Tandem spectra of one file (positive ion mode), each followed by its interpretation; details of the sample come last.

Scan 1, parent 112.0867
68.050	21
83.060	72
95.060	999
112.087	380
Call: C5H9N3, seen as [M+H]+; assigned to Histamine, NCCc1c[nH]cn1. Likely class: Organonitrogen compounds. Confidence 0.97. It comes off at 36 s.
Peak formulas, by exact mass: 83.060 C4H7N2+ loss of CH3N | 95.060 C5H7N2+ loss of NH3 | 112.087 precursor
Ranked candidates for C5H9N3 [M+H]+: Histamine, NCCc1c[nH]cn1: 0.97 | not listed: 0.03

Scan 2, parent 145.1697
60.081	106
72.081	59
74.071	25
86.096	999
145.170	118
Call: Composition C8H21N2+; not identified further. Likely class: Organonitrogen compounds. Confidence 1.00. It comes off at 37 s.
Peak formulas, by exact mass: 60.081 C3H10N+ loss of C5H11N | 72.081 C4H10N+ loss of C4H11N | 86.096 C5H12N+ loss of C3H9N | 145.170 precursor
Ranked candidates for C8H21N2 [M]+: C[N+](C)(C)CCCCCN: 0.39 | not listed: 0.61

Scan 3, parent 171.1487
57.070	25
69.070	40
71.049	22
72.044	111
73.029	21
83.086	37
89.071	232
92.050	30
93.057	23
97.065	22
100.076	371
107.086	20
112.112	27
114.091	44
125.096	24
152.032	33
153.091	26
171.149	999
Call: Likely formula C9H18N2O ([M+H]+, ion C9H19N2O+). Confidence 0.92. It comes off at 38 s.
Peak formulas, by exact mass: 57.070 C4H9+ | 69.070 C5H9+ | 71.049 C4H7O+ | 72.044 C3H6NO+ loss of C6H13N | 83.086 C6H11+ loss of C3H8N2O | 89.071 C3H9N2O+ loss of C6H10 | 92.050 C6H6N+ loss of C3H13NO | 97.065 C6H9O+ loss of C3H10N2 | 100.076 C5H10NO+ loss of C4H9N | 107.086 C8H11+ loss of CH8N2O | 112.112 C7H14N+ loss of C2H5NO | 114.091 C6H12NO+ loss of C3H7N | 125.096 C8H13O+ loss of CH6N2 | 171.149 precursor

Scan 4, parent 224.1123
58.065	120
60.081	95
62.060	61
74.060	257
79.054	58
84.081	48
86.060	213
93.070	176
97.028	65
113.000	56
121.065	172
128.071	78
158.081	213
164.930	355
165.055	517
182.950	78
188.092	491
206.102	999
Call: Likely formula C8H17NO6 ([M+H]+, ion C8H18NO6+). Likely class: Organooxygen compounds. Confidence 0.97. It comes off at 38 s.
Peak formulas, by exact mass: 58.065 C3H8N+ | 60.081 C3H10N+ | 62.060 C2H8NO+ | 74.060 C3H8NO+ | 79.054 C6H7+ | 84.081 C5H10N+ | 86.060 C4H8NO+ | 93.070 C7H9+ | 97.028 C5H5O2+ | 128.071 C6H10NO2+ loss of C2H8O4 | 158.081 C7H12NO3+ loss of CH6O3 | 188.092 C8H14NO4+ loss of 2 H2O | 206.102 C8H16NO5+ loss of H2O

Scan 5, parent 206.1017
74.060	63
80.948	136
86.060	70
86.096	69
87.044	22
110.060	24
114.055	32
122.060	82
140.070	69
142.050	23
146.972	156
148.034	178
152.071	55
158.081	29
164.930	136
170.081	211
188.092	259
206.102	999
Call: Composition C8H16NO5+; not identified further. Confidence 0.97. Co-elutes with scan 4, which gives this ion as a fragment: possibly formed in the source. It comes off at 39 s.
Peak formulas, by exact mass: 74.060 C3H8NO+ | 86.060 C4H8NO+ | 86.096 C5H12N+ | 87.044 C4H7O2+ | 110.060 C6H8NO+ loss of C2H8O4 | 114.055 C5H8NO2+ loss of C3H8O3 | 122.060 C7H8NO+ loss of CH8O4 | 140.070 C7H10NO2+ loss of CH6O3 | 142.050 C6H8NO3+ loss of C2H8O2 | 152.071 C8H10NO2+ loss of 3 H2O | 158.081 C7H12NO3+ loss of CH4O2 | 170.081 C8H12NO3+ loss of 2 H2O | 188.092 C8H14NO4+ loss of H2O | 206.102 precursor

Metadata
Organism: Nasua nasua
Mass spectrometer: Q Exactive
Study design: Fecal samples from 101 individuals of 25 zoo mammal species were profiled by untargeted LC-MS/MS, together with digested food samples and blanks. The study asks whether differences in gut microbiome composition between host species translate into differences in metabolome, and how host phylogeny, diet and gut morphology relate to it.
Method: LC-MS/MS, Q Exactive, DDA
Material: feces
Extract: 50% methanol
Study: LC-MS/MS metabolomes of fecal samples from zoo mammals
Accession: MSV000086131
